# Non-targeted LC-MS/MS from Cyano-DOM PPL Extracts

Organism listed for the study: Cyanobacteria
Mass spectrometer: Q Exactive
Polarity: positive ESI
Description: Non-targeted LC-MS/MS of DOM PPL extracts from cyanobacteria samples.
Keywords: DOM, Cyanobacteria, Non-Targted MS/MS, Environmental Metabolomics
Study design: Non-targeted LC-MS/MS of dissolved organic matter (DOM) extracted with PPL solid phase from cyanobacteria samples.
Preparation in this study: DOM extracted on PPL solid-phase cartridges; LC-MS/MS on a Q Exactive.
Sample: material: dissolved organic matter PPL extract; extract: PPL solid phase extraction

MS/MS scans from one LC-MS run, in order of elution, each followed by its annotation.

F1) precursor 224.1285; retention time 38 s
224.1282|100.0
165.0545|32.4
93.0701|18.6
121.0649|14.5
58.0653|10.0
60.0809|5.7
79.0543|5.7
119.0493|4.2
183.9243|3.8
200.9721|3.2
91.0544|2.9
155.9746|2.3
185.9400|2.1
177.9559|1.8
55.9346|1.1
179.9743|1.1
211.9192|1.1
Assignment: Composition C12H18NO3+; not identified further.
Peaks:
  58.0653 C3H8N+
  60.0809 C3H10N+
  79.0543 C6H7+
  91.0544 C7H7+
  93.0701 C7H9+
  119.0493 C8H7O+
  121.0649 C8H9O+
  165.0545 C9H9O3+ (C3H9N lost)
  224.1282 precursor

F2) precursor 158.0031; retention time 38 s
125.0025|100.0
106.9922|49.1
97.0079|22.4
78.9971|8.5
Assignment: Unassigned.

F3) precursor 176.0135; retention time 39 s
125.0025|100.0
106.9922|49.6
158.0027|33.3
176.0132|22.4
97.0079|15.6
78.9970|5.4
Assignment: Not annotated.

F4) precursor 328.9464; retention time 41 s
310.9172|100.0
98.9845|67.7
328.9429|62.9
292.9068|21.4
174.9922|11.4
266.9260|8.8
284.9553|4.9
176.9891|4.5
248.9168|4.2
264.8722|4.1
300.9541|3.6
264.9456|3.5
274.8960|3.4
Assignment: Unknown.

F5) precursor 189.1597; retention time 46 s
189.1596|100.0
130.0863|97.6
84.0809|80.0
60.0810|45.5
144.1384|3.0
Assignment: Composition C9H21N2O2+; not identified further. Class: Carboxylic acids and derivatives.
Peaks:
  60.0810 C3H10N+
  84.0809 C5H10N+
  130.0863 C6H12NO2+ (C3H9N lost)
  189.1596 precursor

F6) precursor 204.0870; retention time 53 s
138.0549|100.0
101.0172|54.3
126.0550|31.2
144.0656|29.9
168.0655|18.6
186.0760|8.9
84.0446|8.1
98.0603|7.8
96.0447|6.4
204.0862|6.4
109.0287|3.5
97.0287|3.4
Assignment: Composition C8H14NO5+; not identified further. Class: Organooxygen compounds.
Peaks:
  84.0446 C4H6NO+
  96.0447 C5H6NO+
  98.0603 C5H8NO+
  126.0550 C6H8NO2+ (C2H6O3 lost)
  138.0549 C7H8NO2+ (CH6O3 lost)
  144.0656 C6H10NO3+ (C2H4O2 lost)
  168.0655 C8H10NO3+ (2 H2O lost)
  186.0760 C8H12NO4+ (H2O lost)
  204.0862 precursor

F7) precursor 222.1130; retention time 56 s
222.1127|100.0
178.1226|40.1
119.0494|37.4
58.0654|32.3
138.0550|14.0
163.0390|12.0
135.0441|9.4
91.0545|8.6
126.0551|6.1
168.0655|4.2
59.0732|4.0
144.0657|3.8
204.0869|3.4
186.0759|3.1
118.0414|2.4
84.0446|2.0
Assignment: Composition C12H16NO3+; not identified further.
Possible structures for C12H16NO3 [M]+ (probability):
  C[N+](C)(C)CC(=O)c1ccc(C(=O)O)cc1 (in silico) (0.09)
  C[N+](C)(C)C(C(=O)O)C(=O)c1ccccc1 (in silico) (0.07)
  other (0.84)
Peaks:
  58.0654 C3H8N+
  84.0446 C4H6NO+
  91.0545 C7H7+
  119.0494 C8H7O+
  126.0551 C6H8NO2+ (C6H8O lost)
  135.0441 C8H7O2+ (C4H9NO lost)
  138.0550 C7H8NO2+ (C5H8O lost)
  144.0657 C6H10NO3+ (C6H6 lost)
  163.0390 C9H7O3+ (C3H9N lost)
  168.0655 C8H10NO3+ (C4H6 lost)
  178.1226 C11H16NO+ (CO2 lost)
  222.1127 precursor

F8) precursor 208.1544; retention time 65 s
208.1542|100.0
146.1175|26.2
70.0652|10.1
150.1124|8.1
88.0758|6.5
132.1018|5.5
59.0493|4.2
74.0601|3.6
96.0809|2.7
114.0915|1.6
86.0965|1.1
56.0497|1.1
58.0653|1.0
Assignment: Composition C9H22NO4+; not identified further.
Possible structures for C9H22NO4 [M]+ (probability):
  tris(2-hydroxyethyl)-(2-hydroxypropyl)azanium, CC(O)C[N+](CCO)(CCO)CCO (0.19)
  other (0.81)
Peaks:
  56.0497 C3H6N+
  59.0493 C3H7O+
  70.0652 C4H8N+
  74.0601 C3H8NO+
  86.0965 C5H12N+
  88.0758 C4H10NO+
  96.0809 C6H10N+
  114.0915 C6H12NO+ (C3H10O3 lost)
  132.1018 C6H14NO2+ (C3H8O2 lost)
  146.1175 C7H16NO2+ (C2H6O2 lost)
  150.1124 C6H16NO3+ (C3H6O lost)
  208.1542 precursor

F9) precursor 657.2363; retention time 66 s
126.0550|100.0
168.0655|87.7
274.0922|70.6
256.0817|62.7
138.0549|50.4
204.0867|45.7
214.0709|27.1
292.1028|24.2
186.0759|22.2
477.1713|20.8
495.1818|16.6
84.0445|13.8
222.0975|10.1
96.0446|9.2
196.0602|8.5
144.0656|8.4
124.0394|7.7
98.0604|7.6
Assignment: Composition C25H41N2O18+; not identified further. Class: Organooxygen compounds.
Peaks:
  84.0445 C4H6NO+
  96.0446 C5H6NO+
  98.0604 C5H8NO+
  124.0394 C6H6NO2+
  126.0550 C6H8NO2+
  138.0549 C7H8NO2+
  144.0656 C6H10NO3+
  168.0655 C8H10NO3+
  186.0759 C8H12NO4+
  196.0602 C9H10NO4+
  204.0867 C8H14NO5+
  214.0709 C9H12NO5+
  222.0975 C8H16NO6+
  256.0817 C11H14NO6+
  274.0922 C11H16NO7+
  292.1028 C11H18NO8+
  477.1713 C19H29N2O12+
  495.1818 C19H31N2O13+

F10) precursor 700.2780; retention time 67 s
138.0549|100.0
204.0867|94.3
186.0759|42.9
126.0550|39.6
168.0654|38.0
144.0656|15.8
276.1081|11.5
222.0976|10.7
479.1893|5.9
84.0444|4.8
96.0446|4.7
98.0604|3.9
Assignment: C27H46N3O18+; most likely C27H45N3O18 as [M+H]+. No structure assigned. Class: Organooxygen compounds.
Possible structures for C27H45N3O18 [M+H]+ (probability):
  CC(=O)NC1C(O)OC(CO)C(OC2OC(CO)C(OC3OC(CO)C(O)C(O)C3NC(C)=O)C(OC(C)C(=O)O)C2NC(C)=O)C1O (0.47)
  other (0.53)
Peaks:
  84.0444 C4H6NO+
  96.0446 C5H6NO+
  126.0550 C6H8NO2+
  138.0549 C7H8NO2+
  144.0656 C6H10NO3+
  168.0654 C8H10NO3+
  186.0759 C8H12NO4+
  204.0867 C8H14NO5+
  222.0976 C8H16NO6+
  276.1081 C11H18NO7+

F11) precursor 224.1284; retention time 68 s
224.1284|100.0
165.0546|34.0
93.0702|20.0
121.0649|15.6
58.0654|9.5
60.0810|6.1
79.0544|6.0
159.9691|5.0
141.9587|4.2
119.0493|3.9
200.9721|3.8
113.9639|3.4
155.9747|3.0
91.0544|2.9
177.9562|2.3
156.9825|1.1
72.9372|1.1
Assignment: Composition C12H18NO3+; not identified further.
Peaks:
  58.0654 C3H8N+
  60.0810 C3H10N+
  79.0544 C6H7+
  91.0544 C7H7+
  93.0702 C7H9+
  119.0493 C8H7O+
  121.0649 C8H9O+
  165.0546 C9H9O3+ (C3H9N lost)
  224.1284 precursor

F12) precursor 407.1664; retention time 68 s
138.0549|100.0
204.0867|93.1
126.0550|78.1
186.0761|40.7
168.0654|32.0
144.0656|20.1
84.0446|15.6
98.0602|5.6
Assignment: Composition C16H27N2O10+; not identified further. Class: Organooxygen compounds.
Peaks:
  84.0446 C4H6NO+
  98.0602 C5H8NO+
  126.0550 C6H8NO2+
  138.0549 C7H8NO2+
  144.0656 C6H10NO3+
  168.0654 C8H10NO3+
  186.0761 C8H12NO4+
  204.0867 C8H14NO5+

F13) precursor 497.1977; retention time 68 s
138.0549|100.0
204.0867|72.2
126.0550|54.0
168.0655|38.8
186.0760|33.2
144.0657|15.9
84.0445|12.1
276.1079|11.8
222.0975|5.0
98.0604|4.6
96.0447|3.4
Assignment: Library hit: (NAG)(NAM)-None; C19H32N2O13; [M+H]+; OC1C(CO)OC(OC2C(CO)OC(O)C(NC(C)=O)C2OC(C)C(=O)O)C(NC(C)=O)C1O. No standard was run, so an isomer is possible. (Organic oxygen compounds / Organooxygen compounds).
Peaks:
  84.0445 C4H6NO+
  98.0604 C5H8NO+
  126.0550 C6H8NO2+
  138.0549 C7H8NO2+
  144.0657 C6H10NO3+
  168.0655 C8H10NO3+
  186.0760 C8H12NO4+
  204.0867 C8H14NO5+ HexNAc oxonium
  276.1079 C11H18NO7+ from *C1C(CO)OC(O)C(NC(C)=O)C1OC(C)C(=O)O

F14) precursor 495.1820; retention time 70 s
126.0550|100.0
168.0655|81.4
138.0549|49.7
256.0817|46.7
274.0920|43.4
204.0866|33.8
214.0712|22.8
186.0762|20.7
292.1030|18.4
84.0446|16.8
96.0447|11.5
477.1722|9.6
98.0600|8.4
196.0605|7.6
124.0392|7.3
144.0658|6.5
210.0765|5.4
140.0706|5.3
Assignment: Composition C19H31N2O13+; not identified further. Class: Organooxygen compounds.
Peaks:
  84.0446 C4H6NO+
  96.0447 C5H6NO+
  98.0600 C5H8NO+
  124.0392 C6H6NO2+
  126.0550 C6H8NO2+
  138.0549 C7H8NO2+
  140.0706 C7H10NO2+
  144.0658 C6H10NO3+
  168.0655 C8H10NO3+
  186.0762 C8H12NO4+
  196.0605 C9H10NO4+
  204.0866 C8H14NO5+
  210.0765 C10H12NO4+
  214.0712 C9H12NO5+
  256.0817 C11H14NO6+
  274.0920 C11H16NO7+
  292.1030 C11H18NO8+
  477.1722 C19H29N2O12+ (H2O lost)

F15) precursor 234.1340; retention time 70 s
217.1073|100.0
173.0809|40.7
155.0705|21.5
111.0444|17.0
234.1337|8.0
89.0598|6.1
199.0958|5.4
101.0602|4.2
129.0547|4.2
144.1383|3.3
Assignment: Composition C10H20NO5+; not identified further.
Peaks:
  89.0598 C4H9O2+
  101.0602 C5H9O2+
  111.0444 C6H7O2+
  129.0547 C6H9O3+
  155.0705 C8H11O3+ (C2H9NO2 lost)
  173.0809 C8H13O4+ (C2H7NO lost)
  199.0958 C10H15O4+ (H2O + NH3 lost)
  217.1073 C10H17O5+ (NH3 lost)
  234.1337 precursor

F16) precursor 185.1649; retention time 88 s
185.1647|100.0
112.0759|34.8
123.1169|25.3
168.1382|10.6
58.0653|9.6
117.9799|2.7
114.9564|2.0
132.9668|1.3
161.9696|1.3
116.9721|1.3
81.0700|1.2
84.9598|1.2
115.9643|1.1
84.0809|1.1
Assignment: Composition C10H21N2O+; not identified further.
Peaks:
  58.0653 C3H8N+
  112.0759 C6H10NO+ (C4H11N lost)
  123.1169 C9H15+ (CH6N2O lost)
  168.1382 C10H18NO+ (NH3 lost)
  185.1647 precursor

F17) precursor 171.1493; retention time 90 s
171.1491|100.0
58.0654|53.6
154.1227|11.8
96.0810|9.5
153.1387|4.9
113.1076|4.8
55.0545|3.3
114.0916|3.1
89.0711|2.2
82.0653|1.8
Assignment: C9H19N2O+; most likely C9H18N2O as [M+H]+. No structure assigned.
Possible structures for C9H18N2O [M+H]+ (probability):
  CC1(C)CC(=NO)CC(C)(C)N1 (0.38)
  other (0.62)
Peaks:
  55.0545 C4H7+
  58.0654 C3H8N+
  89.0711 C3H9N2O+ (C6H10 lost)
  96.0810 C6H10N+ (C3H9NO lost)
  113.1076 C6H13N2+ (C3H6O lost)
  114.0916 C6H12NO+ (C3H7N lost)
  153.1387 C9H17N2+ (H2O lost)
  154.1227 C9H16NO+ (NH3 lost)
  171.1491 precursor

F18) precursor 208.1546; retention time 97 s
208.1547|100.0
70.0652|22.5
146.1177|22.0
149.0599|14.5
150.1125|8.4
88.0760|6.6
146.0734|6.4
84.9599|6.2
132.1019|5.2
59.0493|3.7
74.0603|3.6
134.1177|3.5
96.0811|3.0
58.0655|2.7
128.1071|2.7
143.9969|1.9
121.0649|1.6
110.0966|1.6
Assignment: Composition C9H22NO4+; not identified further.
Peaks:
  58.0655 C3H8N+
  59.0493 C3H7O+
  70.0652 C4H8N+
  74.0603 C3H8NO+
  88.0760 C4H10NO+
  96.0811 C6H10N+
  110.0966 C7H12N+ (C2H10O4 lost)
  128.1071 C7H14NO+ (C2H8O3 lost)
  132.1019 C6H14NO2+ (C3H8O2 lost)
  134.1177 C6H16NO2+ (C3H6O2 lost)
  146.1177 C7H16NO2+ (C2H6O2 lost)
  150.1125 C6H16NO3+ (C3H6O lost)
  208.1547 precursor

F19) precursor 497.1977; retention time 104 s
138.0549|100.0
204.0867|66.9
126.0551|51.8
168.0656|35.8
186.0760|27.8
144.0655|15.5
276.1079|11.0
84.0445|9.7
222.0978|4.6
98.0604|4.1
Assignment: Putatively (NAG)(NAM)-None (C19H32N2O13, [M+H]+): CC(=O)NC1C(OC2C(CO)OC(O)C(NC(C)=O)C2OC(C)C(=O)O)OC(CO)C(O)C1O Stereochemistry is not determined. Compound class: Organooxygen compounds.
Peaks:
  84.0445 C4H6NO+
  98.0604 C5H8NO+
  126.0551 C6H8NO2+
  138.0549 C7H8NO2+
  144.0655 C6H10NO3+
  168.0656 C8H10NO3+
  186.0760 C8H12NO4+
  204.0867 C8H14NO5+ HexNAc oxonium
  276.1079 C11H18NO7+ from *C1C(CO)OC(O)C(NC(C)=O)C1OC(C)C(=O)O

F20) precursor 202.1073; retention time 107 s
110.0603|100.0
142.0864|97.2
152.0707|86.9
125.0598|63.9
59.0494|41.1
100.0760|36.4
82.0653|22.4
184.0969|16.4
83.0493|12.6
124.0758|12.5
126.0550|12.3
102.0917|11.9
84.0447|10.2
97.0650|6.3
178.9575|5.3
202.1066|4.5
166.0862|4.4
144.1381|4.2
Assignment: Composition C9H16NO4+; not identified further.
Peaks:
  59.0494 C3H7O+
  82.0653 C5H8N+
  83.0493 C5H7O+
  84.0447 C4H6NO+
  97.0650 C6H9O+
  100.0760 C5H10NO+
  102.0917 C5H12NO+
  110.0603 C6H8NO+ (C3H8O3 lost)
  124.0758 C7H10NO+ (C2H6O3 lost)
  125.0598 C7H9O2+ (C2H7NO2 lost)
  126.0550 C6H8NO2+ (C3H8O2 lost)
  142.0864 C7H12NO2+ (C2H4O2 lost)
  152.0707 C8H10NO2+ (CH6O2 lost)
  166.0862 C9H12NO2+ (2 H2O lost)
  184.0969 C9H14NO3+ (H2O lost)
  202.1066 precursor

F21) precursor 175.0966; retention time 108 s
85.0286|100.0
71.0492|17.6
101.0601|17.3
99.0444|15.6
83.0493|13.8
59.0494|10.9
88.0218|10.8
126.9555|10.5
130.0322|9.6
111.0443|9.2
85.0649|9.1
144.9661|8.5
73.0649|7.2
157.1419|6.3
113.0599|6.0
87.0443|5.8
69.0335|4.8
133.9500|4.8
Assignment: Composition C8H15O4+; not identified further.
Peaks:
  59.0494 C3H7O+
  69.0335 C4H5O+
  71.0492 C4H7O+
  73.0649 C4H9O+
  83.0493 C5H7O+ (C3H8O3 lost)
  85.0286 C4H5O2+ (C4H10O2 lost)
  85.0649 C5H9O+ (C3H6O3 lost)
  87.0443 C4H7O2+ (C4H8O2 lost)
  99.0444 C5H7O2+ (C3H8O2 lost)
  101.0601 C5H9O2+ (C3H6O2 lost)
  111.0443 C6H7O2+ (C2H8O2 lost)
  113.0599 C6H9O2+ (C2H6O2 lost)

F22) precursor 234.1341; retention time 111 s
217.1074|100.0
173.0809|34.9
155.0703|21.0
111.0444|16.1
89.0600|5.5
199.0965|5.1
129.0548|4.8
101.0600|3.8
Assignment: Composition C10H20NO5+; not identified further.
Peaks:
  89.0600 C4H9O2+
  111.0444 C6H7O2+
  129.0548 C6H9O3+
  155.0703 C8H11O3+ (C2H9NO2 lost)
  173.0809 C8H13O4+ (C2H7NO lost)
  199.0965 C10H15O4+ (H2O + NH3 lost)
  217.1074 C10H17O5+ (NH3 lost)

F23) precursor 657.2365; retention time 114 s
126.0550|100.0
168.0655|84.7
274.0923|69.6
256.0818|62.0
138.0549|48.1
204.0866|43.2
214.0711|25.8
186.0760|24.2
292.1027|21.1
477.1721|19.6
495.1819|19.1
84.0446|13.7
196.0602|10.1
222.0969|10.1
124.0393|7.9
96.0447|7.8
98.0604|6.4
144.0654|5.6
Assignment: Composition C25H41N2O18+; not identified further. Class: Organooxygen compounds.
Peaks:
  84.0446 C4H6NO+
  96.0447 C5H6NO+
  98.0604 C5H8NO+
  124.0393 C6H6NO2+
  126.0550 C6H8NO2+
  138.0549 C7H8NO2+
  144.0654 C6H10NO3+
  168.0655 C8H10NO3+
  186.0760 C8H12NO4+
  196.0602 C9H10NO4+
  204.0866 C8H14NO5+
  214.0711 C9H12NO5+
  222.0969 C8H16NO6+
  256.0818 C11H14NO6+
  274.0923 C11H16NO7+
  292.1027 C11H18NO8+
  477.1721 C19H29N2O12+
  495.1819 C19H31N2O13+

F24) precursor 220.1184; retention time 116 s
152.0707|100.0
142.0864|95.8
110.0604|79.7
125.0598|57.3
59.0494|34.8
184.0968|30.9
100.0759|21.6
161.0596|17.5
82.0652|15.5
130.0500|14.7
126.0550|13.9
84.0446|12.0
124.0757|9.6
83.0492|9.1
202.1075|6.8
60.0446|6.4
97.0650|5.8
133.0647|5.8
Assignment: C9H18NO5+; most likely C9H17NO5 as [M+H]+. No structure assigned. Class: Organooxygen compounds.
Possible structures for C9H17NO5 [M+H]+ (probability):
  N-(2,4-dihydroxy-5-methoxy-6-methyloxan-3-yl)acetamide, COC1C(C)OC(O)C(NC(C)=O)C1O (0.25)
  COC1C(O)OC(C)C(NC(C)=O)C1O (0.08)
  other (0.67)
Peaks:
  59.0494 C3H7O+
  60.0446 C2H6NO+
  82.0652 C5H8N+
  83.0492 C5H7O+
  84.0446 C4H6NO+
  97.0650 C6H9O+
  100.0759 C5H10NO+
  110.0604 C6H8NO+
  124.0757 C7H10NO+ (C2H8O4 lost)
  125.0598 C7H9O2+ (C2H9NO3 lost)
  126.0550 C6H8NO2+ (C3H10O3 lost)
  130.0500 C5H8NO3+ (C4H10O2 lost)
  142.0864 C7H12NO2+ (C2H6O3 lost)
  152.0707 C8H10NO2+ (CH8O3 lost)
  184.0968 C9H14NO3+ (2 H2O lost)
  202.1075 C9H16NO4+ (H2O lost)

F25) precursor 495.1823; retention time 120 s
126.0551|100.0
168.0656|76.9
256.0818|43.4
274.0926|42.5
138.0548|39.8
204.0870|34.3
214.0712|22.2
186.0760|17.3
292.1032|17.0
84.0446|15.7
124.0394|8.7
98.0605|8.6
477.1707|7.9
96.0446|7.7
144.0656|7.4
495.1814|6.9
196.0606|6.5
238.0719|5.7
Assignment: Composition C19H31N2O13+; not identified further. Class: Organooxygen compounds.
Peaks:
  84.0446 C4H6NO+
  96.0446 C5H6NO+
  98.0605 C5H8NO+
  124.0394 C6H6NO2+
  126.0551 C6H8NO2+
  138.0548 C7H8NO2+
  144.0656 C6H10NO3+
  168.0656 C8H10NO3+
  186.0760 C8H12NO4+
  196.0606 C9H10NO4+
  204.0870 C8H14NO5+
  214.0712 C9H12NO5+
  238.0719 C11H12NO5+
  256.0818 C11H14NO6+
  274.0926 C11H16NO7+
  292.1032 C11H18NO8+
  477.1707 C19H29N2O12+ (H2O lost)
  495.1814 precursor

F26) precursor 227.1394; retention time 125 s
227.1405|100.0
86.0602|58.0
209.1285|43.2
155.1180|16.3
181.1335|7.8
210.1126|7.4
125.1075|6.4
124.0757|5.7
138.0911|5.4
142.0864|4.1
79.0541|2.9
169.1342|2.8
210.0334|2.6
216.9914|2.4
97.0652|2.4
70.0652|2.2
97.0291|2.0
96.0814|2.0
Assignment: Composition C11H19N2O3+; not identified further.
Peaks:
  79.0541 C6H7+
  86.0602 C4H8NO+
  97.0652 C6H9O+
  124.0757 C7H10NO+
  125.1075 C7H13N2+
  138.0911 C8H12NO+ (C3H7NO2 lost)
  142.0864 C7H12NO2+ (C4H7NO lost)
  155.1180 C8H15N2O+ (C3H4O2 lost)
  169.1342 C9H17N2O+ (C2H2O2 lost)
  181.1335 C10H17N2O+ (CH2O2 lost)
  209.1285 C11H17N2O2+ (H2O lost)
  210.1126 C11H16NO3+ (NH3 lost)
  227.1405 precursor

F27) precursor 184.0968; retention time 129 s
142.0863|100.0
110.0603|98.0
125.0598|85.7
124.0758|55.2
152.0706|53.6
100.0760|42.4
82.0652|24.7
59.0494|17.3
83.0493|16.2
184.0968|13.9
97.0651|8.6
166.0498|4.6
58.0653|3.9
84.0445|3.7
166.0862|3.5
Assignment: Composition C9H14NO3+; not identified further.
Peaks:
  59.0494 C3H7O+
  82.0652 C5H8N+
  83.0493 C5H7O+
  97.0651 C6H9O+ (C3H5NO2 lost)
  100.0760 C5H10NO+ (C4H4O2 lost)
  110.0603 C6H8NO+ (C3H6O2 lost)
  124.0758 C7H10NO+ (C2H4O2 lost)
  125.0598 C7H9O2+ (C2H5NO lost)
  142.0863 C7H12NO2+ (C2H2O lost)
  152.0706 C8H10NO2+ (CH4O lost)
  184.0968 precursor

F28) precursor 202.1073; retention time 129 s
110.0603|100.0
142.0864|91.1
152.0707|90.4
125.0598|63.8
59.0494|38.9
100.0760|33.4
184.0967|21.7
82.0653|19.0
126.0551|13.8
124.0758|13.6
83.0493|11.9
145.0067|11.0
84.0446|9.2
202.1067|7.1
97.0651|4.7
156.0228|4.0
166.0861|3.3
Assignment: Composition C9H16NO4+; not identified further.
Peaks:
  59.0494 C3H7O+
  82.0653 C5H8N+
  83.0493 C5H7O+
  84.0446 C4H6NO+
  97.0651 C6H9O+
  100.0760 C5H10NO+
  110.0603 C6H8NO+ (C3H8O3 lost)
  124.0758 C7H10NO+ (C2H6O3 lost)
  125.0598 C7H9O2+ (C2H7NO2 lost)
  126.0551 C6H8NO2+ (C3H8O2 lost)
  142.0864 C7H12NO2+ (C2H4O2 lost)
  152.0707 C8H10NO2+ (CH6O2 lost)
  184.0967 C9H14NO3+ (H2O lost)
  202.1067 precursor

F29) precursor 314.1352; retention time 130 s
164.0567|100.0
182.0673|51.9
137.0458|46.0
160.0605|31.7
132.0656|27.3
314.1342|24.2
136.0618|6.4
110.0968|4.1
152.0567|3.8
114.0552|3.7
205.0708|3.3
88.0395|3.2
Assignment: Not annotated.
